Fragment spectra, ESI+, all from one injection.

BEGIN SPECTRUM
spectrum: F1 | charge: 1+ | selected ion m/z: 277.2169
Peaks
277.2165;100 <C18H29O2+ (precursor)>
137.0597;60 <C8H9O2+>
121.1013;42 <C9H13+>
95.0858;33 <C7H11+>
107.0858;32 <C8H11+>
135.1168;28 <C10H15+>
81.0701;26 <C6H9+>
93.0703;24 <C7H9+>
109.1014;24 <C8H13+>
123.0806;23
133.1011;22 <C10H13+>
217.1594;20 <C15H21O+>
147.1169;19 <C11H15+>
149.1325;17 <C11H17+>
END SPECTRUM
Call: Composition C18H29O2+; not identified further. Retention time: 590 s.

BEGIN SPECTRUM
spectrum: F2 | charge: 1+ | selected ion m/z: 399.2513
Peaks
199.0729;100 <C6H16O5P+>
57.0701;84 <C4H9+ (piece *CCCC)>
101.0965;54 <C6H13O+ (piece *CCOCCCC)>
299.1623;46 <C12H28O6P+ (piece *OP(=O)(OCCOCCCC)OCCOCCCC)>
83.0857;36 <C6H11+>
55.0545;30 <C4H7+>
98.9845;15 <H4O4P+>
143.0105;14 <C2H8O5P+>
399.2512;14 <C18H40O7P+ (precursor)>
109.1016;10 <C8H13+>
95.0858;9 <C7H11+>
121.1014;8 <C9H13+>
59.0494;7 <C3H7O+>
125.0000;7 <C2H6O4P+>
END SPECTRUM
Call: Best structure, with high confidence: Tri(butoxyethyl)phosphate, CCCCOCCOP(=O)(OCCOCCCC)OCCOCCCC (C18H39O7P, [M+H]+). Retention time: 588 s.
Ranked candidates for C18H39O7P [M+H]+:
0.94 Tri(butoxyethyl)phosphate, CCCCOCCOP(=O)(OCCOCCCC)OCCOCCCC
0.06 other

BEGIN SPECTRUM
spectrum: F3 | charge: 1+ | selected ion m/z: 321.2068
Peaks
191.1065;100 <C12H15O2+>
205.1224;93 <C13H17O2+>
57.0701;84 <C4H9+>
289.1802;83 <C18H25O3+>
156.1384;63
321.2054;42 <C19H29O4+ (precursor)>
100.0760;39
109.1015;37 <C8H13+>
261.1852;36 <C17H25O2+>
95.0858;35 <C7H11+>
81.0700;29 <C6H9+>
107.0859;28 <C8H11+>
123.0806;25
163.0753;24 <C10H11O2+>
END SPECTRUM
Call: Composition C19H29O4+; not identified further. Retention time: 590 s.

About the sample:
Listed for the study as a whole: environmental samples, Synechococcus
Acquired on: Q Exactive
Method: positive mode, Q Exactive, MS2 DDA
Material: marine DOM extract with 5 ug/mL algae extract added
Dataset: DOM LCMS Interlab Ring Trial - Lab 2
Tags: Interlab DOM LCMS ring trial
